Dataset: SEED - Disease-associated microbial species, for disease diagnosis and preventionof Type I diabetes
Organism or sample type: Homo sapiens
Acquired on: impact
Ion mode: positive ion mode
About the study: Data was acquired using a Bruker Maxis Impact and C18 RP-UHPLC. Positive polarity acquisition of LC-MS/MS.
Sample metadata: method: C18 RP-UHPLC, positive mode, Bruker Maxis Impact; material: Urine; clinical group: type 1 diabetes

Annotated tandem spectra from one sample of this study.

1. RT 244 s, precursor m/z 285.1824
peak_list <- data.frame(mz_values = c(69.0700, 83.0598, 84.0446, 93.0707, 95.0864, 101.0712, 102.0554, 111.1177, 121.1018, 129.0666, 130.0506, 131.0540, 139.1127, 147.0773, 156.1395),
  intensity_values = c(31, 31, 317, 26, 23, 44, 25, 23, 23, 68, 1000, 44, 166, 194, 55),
  annotation = c(NA, NA, "C4H6NO+", NA, NA, "C4H9N2O+", NA, NA, NA, "C5H9N2O2+", "C5H8NO3+", NA, "C9H15O+", "C5H11N2O3+", "C9H18NO+"))
Result: The ion is C14H25N2O4+. Likely class: Carboxylic acids and derivatives. Estimated probability 1.00.

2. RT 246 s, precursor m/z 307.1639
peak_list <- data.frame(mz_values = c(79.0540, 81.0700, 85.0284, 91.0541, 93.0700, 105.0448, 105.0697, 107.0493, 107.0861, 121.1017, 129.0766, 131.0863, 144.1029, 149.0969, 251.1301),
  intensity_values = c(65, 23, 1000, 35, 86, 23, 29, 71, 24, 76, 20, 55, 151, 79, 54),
  annotation = c("C6H7+", NA, "C4H5O2+", NA, "C7H9+", NA, NA, "C7H7O+", NA, "C9H13+", NA, "C10H11+", "C7H14NO2+", "C10H13O+", NA))
Result: The ion is C14H24N2NaO4+. Another ion of the same compound would help confirm this. Estimated probability 0.92.

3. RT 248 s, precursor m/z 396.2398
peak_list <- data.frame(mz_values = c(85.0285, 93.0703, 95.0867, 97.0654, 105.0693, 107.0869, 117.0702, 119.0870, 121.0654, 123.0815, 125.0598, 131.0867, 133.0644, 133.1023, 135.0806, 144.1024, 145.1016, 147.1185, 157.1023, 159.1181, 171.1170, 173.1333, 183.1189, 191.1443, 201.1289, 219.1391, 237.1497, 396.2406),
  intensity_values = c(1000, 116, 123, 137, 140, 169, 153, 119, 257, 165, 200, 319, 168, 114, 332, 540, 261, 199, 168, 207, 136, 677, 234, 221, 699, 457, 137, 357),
  annotation = c("C4H5O2+", "C7H9+", "C7H11+", "C6H9O+", "C8H9+", NA, "C9H9+", NA, "C8H9O+", "C8H11O+", "C7H9O2+", "C10H11+", "C9H9O+", "C10H13+", "C9H11O+", "C7H14NO2+", "C11H13+", NA, "C12H13+", "C12H15+", "C13H15+", "C13H17+", NA, "C13H19O+", "C14H17O+", "C14H19O2+", "C14H21O3+", "precursor"))
Result: acylcarnitine; CAR 14:4;O2; C21H33NO6; [M+H]+.

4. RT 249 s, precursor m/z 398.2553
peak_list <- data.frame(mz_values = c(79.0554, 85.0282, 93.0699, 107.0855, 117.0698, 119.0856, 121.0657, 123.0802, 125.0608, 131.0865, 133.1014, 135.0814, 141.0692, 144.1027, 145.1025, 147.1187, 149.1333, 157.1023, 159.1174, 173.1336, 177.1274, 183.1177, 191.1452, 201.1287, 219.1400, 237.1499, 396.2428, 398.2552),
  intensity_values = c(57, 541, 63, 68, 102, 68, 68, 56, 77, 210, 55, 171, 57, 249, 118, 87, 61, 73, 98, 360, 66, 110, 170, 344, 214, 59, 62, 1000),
  annotation = c("C6H7+", "C4H5O2+", "C7H9+", "C8H11+", "C9H9+", "C9H11+", "C8H9O+", "C8H11O+", "C7H9O2+", "C10H11+", "C10H13+", "C9H11O+", NA, "C7H14NO2+", "C11H13+", NA, "C11H17+", "C12H13+", "C12H15+", "C13H17+", "C12H17O+", "C14H15+", NA, "C14H17O+", NA, "C14H21O3+", NA, "precursor"))
Result: Fragments are those of a acylcarnitine. Mass fits CAR 14:3;O2, C21H35NO6, as [M+H]+. Only the carbons, unsaturation and extra oxygens of the chain are known.

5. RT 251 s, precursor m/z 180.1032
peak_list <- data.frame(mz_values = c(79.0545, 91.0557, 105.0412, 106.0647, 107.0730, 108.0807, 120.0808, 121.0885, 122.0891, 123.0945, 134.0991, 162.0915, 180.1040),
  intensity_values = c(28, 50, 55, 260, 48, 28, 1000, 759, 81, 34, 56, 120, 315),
  annotation = c(NA, NA, NA, "C7H8N+", NA, NA, "C8H10N+", "C8H11N+•", NA, NA, NA, "C10H12NO+", "precursor"))
Result: Ion C10H14NO2+, likely [M+H]+ of C10H13NO2; structure open. Likely class: Pyridines and derivatives. Estimated probability 0.81.

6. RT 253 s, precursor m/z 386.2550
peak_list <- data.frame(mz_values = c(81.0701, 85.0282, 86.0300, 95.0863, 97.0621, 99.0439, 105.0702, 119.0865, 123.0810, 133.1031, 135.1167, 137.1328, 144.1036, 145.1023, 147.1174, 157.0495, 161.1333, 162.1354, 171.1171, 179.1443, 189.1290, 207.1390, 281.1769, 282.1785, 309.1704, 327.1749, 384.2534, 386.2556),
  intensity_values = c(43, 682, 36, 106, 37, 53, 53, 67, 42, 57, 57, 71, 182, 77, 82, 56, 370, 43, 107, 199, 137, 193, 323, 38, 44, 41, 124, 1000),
  annotation = c("C6H9+", "C4H5O2+", NA, "C7H11+", NA, "C5H7O2+", "C8H9+", "C9H11+", "C8H11O+", NA, "C10H15+", "C10H17+", NA, "C11H13+", "C11H15+", "C7H9O4+", "C12H17+", NA, "C13H15+", "C12H19O+", "C13H17O+", "C13H19O2+", "C16H25O4+", NA, "C17H25O5+", NA, NA, NA))
Result: Level 3: CAR 13:2;O2 | C20H35NO6 | [M+H]+.

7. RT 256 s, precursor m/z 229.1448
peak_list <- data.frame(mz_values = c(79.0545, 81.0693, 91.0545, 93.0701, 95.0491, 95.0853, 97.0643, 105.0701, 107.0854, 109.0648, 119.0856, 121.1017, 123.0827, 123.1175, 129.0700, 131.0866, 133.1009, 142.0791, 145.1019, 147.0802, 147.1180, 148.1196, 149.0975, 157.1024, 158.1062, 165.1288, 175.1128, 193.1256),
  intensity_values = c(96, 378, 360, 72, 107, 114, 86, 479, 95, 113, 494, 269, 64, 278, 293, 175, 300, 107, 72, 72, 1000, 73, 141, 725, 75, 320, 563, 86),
  annotation = c("C6H7+", "C6H9+", "C7H7+", "C7H9+", "C6H7O+", "C7H11+", "C6H9O+", "C8H9+", "C8H11+", "C7H9O+", "C9H11+", "C9H13+", NA, "C9H15+", "C10H9+", NA, "C10H13+", NA, NA, NA, "C11H15+", NA, NA, "C12H13+", NA, "C11H17O+", "C12H15O+", NA))
Result: C12H20O4, [M+H]+: FA 12:2;O2 or an isomer (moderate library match).

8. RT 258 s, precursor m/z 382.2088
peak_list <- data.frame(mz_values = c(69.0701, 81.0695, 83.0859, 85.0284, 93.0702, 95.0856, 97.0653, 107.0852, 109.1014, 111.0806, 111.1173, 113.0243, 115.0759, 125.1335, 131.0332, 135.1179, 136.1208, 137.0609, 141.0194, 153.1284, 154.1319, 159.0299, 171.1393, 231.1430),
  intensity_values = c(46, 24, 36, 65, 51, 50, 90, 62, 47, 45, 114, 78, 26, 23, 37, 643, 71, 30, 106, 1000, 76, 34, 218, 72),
  annotation = c("C5H9+", NA, NA, "C4H5O2+", "C7H9+", "C7H11+", "C6H9O+", "C8H11+", "C8H13+", "C7H11O+", "C8H15+", "C5H5O3+", NA, NA, NA, "C10H15+", NA, NA, "C6H5O4+", "C10H17O+", NA, NA, "C10H19O2+", NA))
Result: Ion C16H32NO9+, likely [M+NH4]+ of C16H28O9; structure open. Estimated probability 0.98.

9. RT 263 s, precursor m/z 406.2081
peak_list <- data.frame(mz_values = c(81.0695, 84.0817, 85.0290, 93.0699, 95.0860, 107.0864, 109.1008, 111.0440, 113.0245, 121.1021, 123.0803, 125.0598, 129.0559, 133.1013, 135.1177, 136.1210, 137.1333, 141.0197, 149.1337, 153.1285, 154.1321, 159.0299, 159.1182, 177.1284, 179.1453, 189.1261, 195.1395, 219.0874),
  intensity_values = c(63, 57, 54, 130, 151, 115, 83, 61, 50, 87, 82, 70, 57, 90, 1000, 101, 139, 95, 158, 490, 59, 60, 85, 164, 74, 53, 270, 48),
  annotation = c("C6H9+", NA, "C4H5O2+", "C7H9+", "C7H11+", "C8H11+", "C8H13+", "C6H7O2+", "C5H5O3+", "C9H13+", "C8H11O+", "C7H9O2+", "C6H9O3+", "C10H13+", "C10H15+", NA, "C10H17+", "C6H5O4+", "C11H17+", "C10H17O+", NA, "C6H7O5+", "C12H15+", "C12H17O+", NA, NA, "C12H19O2+", "C9H15O6+"))
Result: The ion is C18H32NO9+. Estimated probability 1.00.

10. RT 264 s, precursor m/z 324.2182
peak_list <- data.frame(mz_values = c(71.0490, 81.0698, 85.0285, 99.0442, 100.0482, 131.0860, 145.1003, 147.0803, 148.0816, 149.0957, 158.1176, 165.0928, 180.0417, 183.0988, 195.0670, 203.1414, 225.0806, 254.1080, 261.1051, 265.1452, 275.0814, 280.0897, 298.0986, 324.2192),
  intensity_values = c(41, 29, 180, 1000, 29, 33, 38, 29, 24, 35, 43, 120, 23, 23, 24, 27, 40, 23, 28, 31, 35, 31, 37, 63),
  annotation = c("C4H7O+", NA, "C4H5O2+", "C5H7O2+", NA, NA, NA, NA, NA, NA, "C8H16NO2+", NA, NA, NA, NA, NA, NA, NA, NA, NA, NA, NA, NA, "precursor"))
Result: The ion is C18H30NO4+. Estimated probability 0.99.

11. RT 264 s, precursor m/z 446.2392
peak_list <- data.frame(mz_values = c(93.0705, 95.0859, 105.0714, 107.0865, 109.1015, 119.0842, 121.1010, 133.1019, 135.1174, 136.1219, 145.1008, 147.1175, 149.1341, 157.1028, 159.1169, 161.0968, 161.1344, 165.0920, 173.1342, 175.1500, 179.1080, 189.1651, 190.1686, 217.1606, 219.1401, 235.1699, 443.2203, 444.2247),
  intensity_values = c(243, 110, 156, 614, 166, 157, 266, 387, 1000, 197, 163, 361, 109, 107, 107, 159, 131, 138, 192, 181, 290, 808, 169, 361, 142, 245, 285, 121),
  annotation = c("C7H9+", "C7H11+", NA, "C8H11+", "C8H13+", NA, "C9H13+", "C10H13+", "C10H15+", NA, "C11H13+", "C11H15+", NA, NA, "C12H15+", "C11H13O+", NA, "C10H13O2+", NA, NA, "C11H15O2+", "C14H21+", NA, NA, NA, "C15H23O2+", NA, NA))
Result: Ion C21H36NO9+, likely [M+NH4]+ of C21H32O9; structure open. Estimated probability 0.94.

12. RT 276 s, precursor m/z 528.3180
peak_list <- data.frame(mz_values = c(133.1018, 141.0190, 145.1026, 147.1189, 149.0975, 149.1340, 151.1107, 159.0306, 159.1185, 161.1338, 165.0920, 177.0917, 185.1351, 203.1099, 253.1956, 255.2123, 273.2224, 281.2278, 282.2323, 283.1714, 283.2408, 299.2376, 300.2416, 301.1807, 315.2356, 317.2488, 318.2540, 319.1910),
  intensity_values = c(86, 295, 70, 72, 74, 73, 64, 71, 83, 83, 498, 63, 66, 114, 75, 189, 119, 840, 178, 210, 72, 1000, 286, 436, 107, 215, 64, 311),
  annotation = c("C10H13+", "C6H5O4+", "C11H13+", NA, "C10H13O+", NA, NA, NA, NA, "C12H17+", "C10H13O2+", "C11H13O2+", NA, NA, "C19H25+", "C19H27+", "C19H29O+", "C21H29+", NA, "C19H23O2+", NA, "C21H31O+", NA, NA, NA, "C21H33O2+", NA, "C19H27O4+"))
Result: Ion C27H46NO9+, likely [M+NH4]+ of C27H42O9; structure open. Likely class: Steroids and steroid derivatives. Estimated probability 0.92.
Candidates for C27H42O9 [M+NH4]+, with the chance of each: 23% 17alpha-hydroxypregnanolone glucuronide, CC(=O)C1(O)CCC2C3CCC4CC(OC5OC(C(=O)O)C(O)C(O)C5O)CCC4(C)C3CCC21C; 77% not listed

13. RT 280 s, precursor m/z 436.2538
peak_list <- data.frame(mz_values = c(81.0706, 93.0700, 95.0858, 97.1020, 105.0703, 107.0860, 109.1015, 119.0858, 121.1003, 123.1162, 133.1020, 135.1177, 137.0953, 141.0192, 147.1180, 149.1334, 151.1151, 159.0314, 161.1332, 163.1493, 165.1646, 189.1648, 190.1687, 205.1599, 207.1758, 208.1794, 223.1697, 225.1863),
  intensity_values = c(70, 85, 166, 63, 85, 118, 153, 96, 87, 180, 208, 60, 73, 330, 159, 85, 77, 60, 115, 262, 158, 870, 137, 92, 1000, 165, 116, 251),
  annotation = c("C6H9+", "C7H9+", "C7H11+", "C7H13+", "C8H9+", "C8H11+", "C8H13+", "C9H11+", NA, NA, "C10H13+", "C10H15+", NA, "C6H5O4+", "C11H15+", "C11H17+", NA, NA, "C12H17+", "C12H19+", "C12H21+", "C14H21+", NA, "C14H21O+", "C14H23O+", NA, "C14H23O2+", "C14H25O2+"))
Result: Ion C20H38NO9+, likely [M+NH4]+ of C20H34O9; structure open. Estimated probability 0.92.

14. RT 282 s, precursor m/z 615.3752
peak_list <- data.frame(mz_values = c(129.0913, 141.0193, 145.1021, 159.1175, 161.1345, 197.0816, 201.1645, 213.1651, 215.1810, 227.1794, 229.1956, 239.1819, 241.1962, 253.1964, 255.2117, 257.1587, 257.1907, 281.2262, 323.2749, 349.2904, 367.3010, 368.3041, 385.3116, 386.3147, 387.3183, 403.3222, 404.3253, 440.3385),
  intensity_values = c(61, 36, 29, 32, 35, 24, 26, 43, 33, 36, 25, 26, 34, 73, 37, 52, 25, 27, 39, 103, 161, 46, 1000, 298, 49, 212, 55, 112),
  annotation = c("C7H13O2+", NA, NA, NA, NA, NA, NA, "C16H21+", NA, NA, NA, NA, NA, "C19H25+", NA, NA, NA, NA, NA, NA, NA, NA, "C26H41O2+", NA, NA, "C26H43O3+", NA, NA))
Result: Ion C32H55O11+, likely [M+H]+ of C32H54O11; structure open. Estimated probability 0.93.

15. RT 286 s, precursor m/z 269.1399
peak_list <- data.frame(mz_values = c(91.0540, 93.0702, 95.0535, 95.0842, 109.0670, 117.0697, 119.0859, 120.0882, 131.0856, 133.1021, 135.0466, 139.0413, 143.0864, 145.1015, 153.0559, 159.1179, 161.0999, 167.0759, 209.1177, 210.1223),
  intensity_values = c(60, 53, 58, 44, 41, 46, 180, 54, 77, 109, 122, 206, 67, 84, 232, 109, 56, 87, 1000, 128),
  annotation = c("C7H7+", "C7H9+", NA, NA, NA, "C9H9+", "C9H11+", NA, "C10H11+", "C10H13+", NA, NA, "C11H11+", "C11H13+", "C8H9O3+", "C12H15+", NA, NA, "C12H17O3+", NA))
Result: The ion is C14H21O5+. Another ion of the same compound would help confirm this. Estimated probability 0.94.

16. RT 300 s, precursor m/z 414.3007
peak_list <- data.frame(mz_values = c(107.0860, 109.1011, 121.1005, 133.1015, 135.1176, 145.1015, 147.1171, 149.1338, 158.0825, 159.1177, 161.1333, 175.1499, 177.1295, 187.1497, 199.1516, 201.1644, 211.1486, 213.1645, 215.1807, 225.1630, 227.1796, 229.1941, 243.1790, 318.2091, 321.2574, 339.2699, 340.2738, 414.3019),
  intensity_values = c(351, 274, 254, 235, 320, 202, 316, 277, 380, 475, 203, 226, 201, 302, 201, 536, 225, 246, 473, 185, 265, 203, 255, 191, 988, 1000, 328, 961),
  annotation = c("C8H11+", "C8H13+", NA, "C10H13+", "C10H15+", "C11H13+", "C11H15+", "C11H17+", "C7H12NO3+", "C12H15+", "C12H17+", NA, NA, "C14H19+", NA, "C15H21+", "C16H19+", "C16H21+", "C16H23+", NA, "C17H23+", NA, NA, "C19H28NO3+", "C24H33+", "C24H35O+", NA, "precursor"))
Result: Ion formula probably C26H40NO3+. Estimated probability 0.77.

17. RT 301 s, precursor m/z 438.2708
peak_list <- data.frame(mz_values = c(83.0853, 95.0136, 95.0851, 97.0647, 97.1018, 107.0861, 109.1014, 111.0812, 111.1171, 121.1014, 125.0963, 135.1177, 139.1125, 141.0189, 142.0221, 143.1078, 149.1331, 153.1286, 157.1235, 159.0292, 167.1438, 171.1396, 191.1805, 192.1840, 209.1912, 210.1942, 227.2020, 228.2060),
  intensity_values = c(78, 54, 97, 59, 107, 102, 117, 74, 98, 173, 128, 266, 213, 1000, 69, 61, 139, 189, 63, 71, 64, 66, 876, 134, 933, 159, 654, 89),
  annotation = c("C6H11+", "C5H3O2+", "C7H11+", "C6H9O+", "C7H13+", "C8H11+", "C8H13+", "C7H11O+", "C8H15+", "C9H13+", "C8H13O+", "C10H15+", "C9H15O+", "C6H5O4+", NA, "C8H15O2+", "C11H17+", "C10H17O+", "C9H17O2+", "C6H7O5+", "C11H19O+", NA, "C14H23+", NA, "C14H25O+", NA, "C14H27O2+", NA))
Result: Ion C20H40NO9+, likely [M+NH4]+ of C20H36O9; structure open. Estimated probability 0.97.

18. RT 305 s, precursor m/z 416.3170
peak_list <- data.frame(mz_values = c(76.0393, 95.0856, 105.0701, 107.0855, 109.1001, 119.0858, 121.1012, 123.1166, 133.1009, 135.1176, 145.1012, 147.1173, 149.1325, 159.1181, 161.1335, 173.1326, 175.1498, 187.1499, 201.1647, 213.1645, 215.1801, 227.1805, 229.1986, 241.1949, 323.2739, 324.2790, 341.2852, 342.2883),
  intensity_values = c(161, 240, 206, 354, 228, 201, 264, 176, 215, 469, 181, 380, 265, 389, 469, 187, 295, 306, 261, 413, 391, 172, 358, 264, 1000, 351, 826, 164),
  annotation = c("C2H6NO2+", "C7H11+", "C8H9+", "C8H11+", NA, "C9H11+", "C9H13+", "C9H15+", "C10H13+", "C10H15+", "C11H13+", "C11H15+", "C11H17+", "C12H15+", "C12H17+", "C13H17+", NA, NA, "C15H21+", "C16H21+", "C16H23+", "C17H23+", NA, "C18H25+", "C24H35+", NA, "C24H37O+", NA))
Result: The ion is C26H42NO3+. Estimated probability 1.00.

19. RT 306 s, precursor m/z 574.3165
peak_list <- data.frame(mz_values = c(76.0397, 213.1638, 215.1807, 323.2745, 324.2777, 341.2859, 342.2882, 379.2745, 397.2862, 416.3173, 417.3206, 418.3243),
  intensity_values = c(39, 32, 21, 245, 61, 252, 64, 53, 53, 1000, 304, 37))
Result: No confident match or formula.

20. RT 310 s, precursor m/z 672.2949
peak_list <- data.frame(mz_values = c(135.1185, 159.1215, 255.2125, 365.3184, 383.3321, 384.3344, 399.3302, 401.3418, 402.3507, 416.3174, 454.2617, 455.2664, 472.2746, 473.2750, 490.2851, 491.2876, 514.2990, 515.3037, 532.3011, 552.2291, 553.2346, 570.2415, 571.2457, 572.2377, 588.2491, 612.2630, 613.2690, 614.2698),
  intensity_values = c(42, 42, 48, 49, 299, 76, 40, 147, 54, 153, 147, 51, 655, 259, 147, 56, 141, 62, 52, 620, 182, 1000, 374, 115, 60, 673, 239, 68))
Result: No confident match or formula.

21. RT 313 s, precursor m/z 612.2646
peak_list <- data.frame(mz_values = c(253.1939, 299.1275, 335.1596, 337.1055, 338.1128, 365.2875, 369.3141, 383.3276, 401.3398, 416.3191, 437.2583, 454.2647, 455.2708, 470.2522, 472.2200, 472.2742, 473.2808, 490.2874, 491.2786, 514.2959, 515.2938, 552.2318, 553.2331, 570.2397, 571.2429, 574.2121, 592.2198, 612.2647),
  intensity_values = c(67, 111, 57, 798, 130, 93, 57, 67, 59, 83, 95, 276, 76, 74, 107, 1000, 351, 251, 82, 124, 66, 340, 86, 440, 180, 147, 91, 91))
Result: Unknown.

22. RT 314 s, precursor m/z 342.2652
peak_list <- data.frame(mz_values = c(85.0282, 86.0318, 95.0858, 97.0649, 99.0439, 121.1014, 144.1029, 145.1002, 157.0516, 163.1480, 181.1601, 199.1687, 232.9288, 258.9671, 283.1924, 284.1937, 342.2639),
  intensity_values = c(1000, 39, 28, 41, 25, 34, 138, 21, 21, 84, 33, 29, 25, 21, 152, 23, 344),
  annotation = c("C4H5O2+", NA, NA, "C6H9O+", NA, NA, "C7H14NO2+", NA, NA, "C12H19+", NA, NA, NA, NA, "C16H27O4+", NA, "precursor"))
Result: Level 3: CAR 12:1 | C19H35NO4 | [M+H]+.
